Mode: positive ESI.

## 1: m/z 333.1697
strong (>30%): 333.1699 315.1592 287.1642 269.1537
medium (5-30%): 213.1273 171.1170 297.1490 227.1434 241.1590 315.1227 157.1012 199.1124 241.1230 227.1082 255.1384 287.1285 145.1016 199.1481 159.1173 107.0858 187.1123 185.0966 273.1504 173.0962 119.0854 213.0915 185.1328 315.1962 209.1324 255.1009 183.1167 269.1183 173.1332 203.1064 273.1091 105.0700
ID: Composition C19H25O5+; not identified further. (p = 1.00). Observed at 6.7 min.

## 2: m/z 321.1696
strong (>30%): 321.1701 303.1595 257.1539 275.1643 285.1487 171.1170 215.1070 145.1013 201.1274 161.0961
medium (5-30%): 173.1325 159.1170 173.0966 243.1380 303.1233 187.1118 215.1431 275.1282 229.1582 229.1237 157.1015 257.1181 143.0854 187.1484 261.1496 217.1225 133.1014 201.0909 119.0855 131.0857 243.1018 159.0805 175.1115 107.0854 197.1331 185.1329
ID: Likely formula C18H24O5 ([M+H]+, ion C18H25O5+). (p = 0.89). Observed at 6.7 min.

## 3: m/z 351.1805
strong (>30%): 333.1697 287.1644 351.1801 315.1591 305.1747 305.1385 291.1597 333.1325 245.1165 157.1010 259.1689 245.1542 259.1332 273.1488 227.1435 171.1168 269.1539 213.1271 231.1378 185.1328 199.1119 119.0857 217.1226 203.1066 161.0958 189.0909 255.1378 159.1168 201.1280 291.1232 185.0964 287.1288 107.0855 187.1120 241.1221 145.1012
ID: Likely formula C19H26O6 ([M+H]+, ion C19H27O6+). (p = 0.94). Observed at 6.8 min.

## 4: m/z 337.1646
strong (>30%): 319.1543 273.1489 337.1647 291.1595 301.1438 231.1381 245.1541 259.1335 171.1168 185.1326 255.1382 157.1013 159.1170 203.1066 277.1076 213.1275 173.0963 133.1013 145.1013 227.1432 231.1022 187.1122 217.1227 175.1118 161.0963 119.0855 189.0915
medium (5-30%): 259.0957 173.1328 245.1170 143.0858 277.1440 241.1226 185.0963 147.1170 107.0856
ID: Likely formula C18H24O6 ([M+H]+, ion C18H25O6+). (p = 0.97). Observed at 6.6 min.

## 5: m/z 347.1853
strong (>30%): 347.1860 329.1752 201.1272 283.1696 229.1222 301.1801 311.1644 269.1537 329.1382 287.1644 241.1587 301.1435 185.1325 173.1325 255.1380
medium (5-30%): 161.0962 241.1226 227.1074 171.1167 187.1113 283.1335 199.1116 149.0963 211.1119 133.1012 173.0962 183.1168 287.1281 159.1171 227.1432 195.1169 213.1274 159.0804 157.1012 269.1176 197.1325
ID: Composition C20H27O5+; not identified further. (p = 1.00). Observed at 6.8 min.

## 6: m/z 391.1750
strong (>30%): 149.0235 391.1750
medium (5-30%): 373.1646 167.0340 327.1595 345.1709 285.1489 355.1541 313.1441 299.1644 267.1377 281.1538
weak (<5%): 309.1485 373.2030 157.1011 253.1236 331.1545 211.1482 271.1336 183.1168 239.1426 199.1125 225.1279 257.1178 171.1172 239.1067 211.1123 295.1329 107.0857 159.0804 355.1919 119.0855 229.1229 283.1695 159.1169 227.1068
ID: Composition C21H27O7+; not identified further. (p = 1.00). Observed at 6.6 min.

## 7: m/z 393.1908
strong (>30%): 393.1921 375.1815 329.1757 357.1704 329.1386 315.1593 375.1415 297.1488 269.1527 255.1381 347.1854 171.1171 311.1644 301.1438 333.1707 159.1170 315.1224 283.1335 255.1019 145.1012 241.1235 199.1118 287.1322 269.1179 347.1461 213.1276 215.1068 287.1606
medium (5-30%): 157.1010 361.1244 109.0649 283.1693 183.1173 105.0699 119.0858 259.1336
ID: Likely formula C21H28O7 ([M+H]+, ion C21H29O7+). Likely class: Prenol lipids. (p = 0.84). Observed at 6.7 min.

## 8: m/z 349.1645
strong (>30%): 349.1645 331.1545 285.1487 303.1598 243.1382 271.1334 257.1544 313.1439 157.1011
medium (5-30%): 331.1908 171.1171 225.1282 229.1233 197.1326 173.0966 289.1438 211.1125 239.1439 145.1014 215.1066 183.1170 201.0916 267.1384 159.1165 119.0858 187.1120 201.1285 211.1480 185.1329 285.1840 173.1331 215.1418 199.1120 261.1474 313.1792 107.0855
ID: Composition C19H25O6+; not identified further. (p = 1.00). Observed at 6.6 min.

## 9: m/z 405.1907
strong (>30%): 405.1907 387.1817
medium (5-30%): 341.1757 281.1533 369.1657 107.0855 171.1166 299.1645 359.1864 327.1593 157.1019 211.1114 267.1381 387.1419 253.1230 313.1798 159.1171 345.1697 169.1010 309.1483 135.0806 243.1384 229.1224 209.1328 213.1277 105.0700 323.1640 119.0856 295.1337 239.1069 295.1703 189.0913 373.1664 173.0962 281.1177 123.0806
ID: Likely formula C22H28O7 ([M+H]+, ion C22H29O7+). Likely class: Prenol lipids. (p = 0.83). Observed at 6.9 min.

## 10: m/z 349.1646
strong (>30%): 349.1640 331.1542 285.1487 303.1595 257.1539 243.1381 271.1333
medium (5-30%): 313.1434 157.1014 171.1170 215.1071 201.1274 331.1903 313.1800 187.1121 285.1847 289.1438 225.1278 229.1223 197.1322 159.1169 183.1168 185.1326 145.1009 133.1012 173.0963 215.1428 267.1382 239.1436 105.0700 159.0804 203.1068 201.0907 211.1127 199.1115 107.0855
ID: Composition C19H25O6+; not identified further. (p = 1.00). Observed at 6.8 min.

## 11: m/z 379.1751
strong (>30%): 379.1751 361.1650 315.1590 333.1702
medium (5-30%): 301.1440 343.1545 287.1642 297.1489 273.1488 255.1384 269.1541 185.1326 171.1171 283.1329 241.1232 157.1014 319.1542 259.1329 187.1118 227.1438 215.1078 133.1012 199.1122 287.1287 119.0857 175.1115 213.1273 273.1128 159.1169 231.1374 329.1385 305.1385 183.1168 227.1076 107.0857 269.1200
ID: Likely formula C20H26O7 ([M+H]+, ion C20H27O7+). (p = 0.90). Observed at 6.8 min.

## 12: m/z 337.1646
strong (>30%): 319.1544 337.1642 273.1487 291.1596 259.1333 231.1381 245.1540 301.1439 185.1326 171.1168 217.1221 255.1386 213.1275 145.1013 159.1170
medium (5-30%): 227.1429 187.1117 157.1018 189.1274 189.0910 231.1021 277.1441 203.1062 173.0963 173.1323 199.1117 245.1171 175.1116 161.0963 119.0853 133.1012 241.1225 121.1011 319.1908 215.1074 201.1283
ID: Likely formula C18H24O6 ([M+H]+, ion C18H25O6+). (p = 0.97). Observed at 6.8 min.

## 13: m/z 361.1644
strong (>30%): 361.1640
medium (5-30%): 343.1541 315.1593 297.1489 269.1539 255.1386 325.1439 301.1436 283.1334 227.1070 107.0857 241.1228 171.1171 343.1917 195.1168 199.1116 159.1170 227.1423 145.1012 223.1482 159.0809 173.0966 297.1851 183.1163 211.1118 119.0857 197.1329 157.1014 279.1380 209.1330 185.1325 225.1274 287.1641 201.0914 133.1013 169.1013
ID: Composition C20H25O6+; not identified further. (p = 1.00). Observed at 6.6 min.

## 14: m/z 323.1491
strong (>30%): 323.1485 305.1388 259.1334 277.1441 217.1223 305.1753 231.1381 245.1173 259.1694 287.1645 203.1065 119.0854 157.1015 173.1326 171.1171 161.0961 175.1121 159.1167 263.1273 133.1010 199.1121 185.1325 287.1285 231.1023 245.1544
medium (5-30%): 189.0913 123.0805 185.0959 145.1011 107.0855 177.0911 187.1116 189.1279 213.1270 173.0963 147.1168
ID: Likely formula C17H22O6 ([M+H]+, ion C17H23O6+). (p = 0.91). Observed at 6.7 min.

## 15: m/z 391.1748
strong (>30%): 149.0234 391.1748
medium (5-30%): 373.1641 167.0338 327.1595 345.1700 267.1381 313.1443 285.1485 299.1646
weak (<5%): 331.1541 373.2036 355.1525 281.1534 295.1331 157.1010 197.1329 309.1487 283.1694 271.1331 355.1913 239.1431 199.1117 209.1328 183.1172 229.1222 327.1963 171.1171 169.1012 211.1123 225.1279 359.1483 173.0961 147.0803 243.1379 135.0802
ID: Composition C21H27O7+; not identified further. (p = 1.00). Observed at 6.7 min.

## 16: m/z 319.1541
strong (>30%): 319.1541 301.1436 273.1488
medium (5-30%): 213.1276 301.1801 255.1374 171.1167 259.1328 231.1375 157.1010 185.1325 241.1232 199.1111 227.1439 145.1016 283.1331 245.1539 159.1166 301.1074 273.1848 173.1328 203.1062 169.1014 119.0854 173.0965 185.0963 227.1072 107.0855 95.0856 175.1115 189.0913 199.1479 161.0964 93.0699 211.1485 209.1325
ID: Composition C18H23O5+; not identified further. (p = 1.00). Observed at 6.8 min.

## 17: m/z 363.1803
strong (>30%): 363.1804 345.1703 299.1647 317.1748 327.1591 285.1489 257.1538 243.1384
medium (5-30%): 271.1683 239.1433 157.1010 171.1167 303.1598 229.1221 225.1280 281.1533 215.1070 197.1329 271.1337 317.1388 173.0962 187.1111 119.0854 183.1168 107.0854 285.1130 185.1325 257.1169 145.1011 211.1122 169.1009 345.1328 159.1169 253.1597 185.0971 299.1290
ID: Likely formula C20H26O6 ([M+H]+, ion C20H27O6+). (p = 0.92). Observed at 6.8 min.

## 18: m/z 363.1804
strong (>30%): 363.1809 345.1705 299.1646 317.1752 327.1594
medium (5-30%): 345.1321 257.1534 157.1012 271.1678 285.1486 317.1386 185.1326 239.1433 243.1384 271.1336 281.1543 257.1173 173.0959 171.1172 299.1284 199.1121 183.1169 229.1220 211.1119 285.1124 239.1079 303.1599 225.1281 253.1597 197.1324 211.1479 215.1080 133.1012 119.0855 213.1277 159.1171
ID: Composition C20H27O6+; not identified further. (p = 1.00). Observed at 6.6 min.

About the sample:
Source given for the study: environmental samples
MS platform: Q Exactive
Sample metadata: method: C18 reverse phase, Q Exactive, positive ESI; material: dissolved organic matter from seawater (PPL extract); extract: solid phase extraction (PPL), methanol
Dataset: Lab ETNP 2017 and 2018
Tags: DOM, marine metabolomes
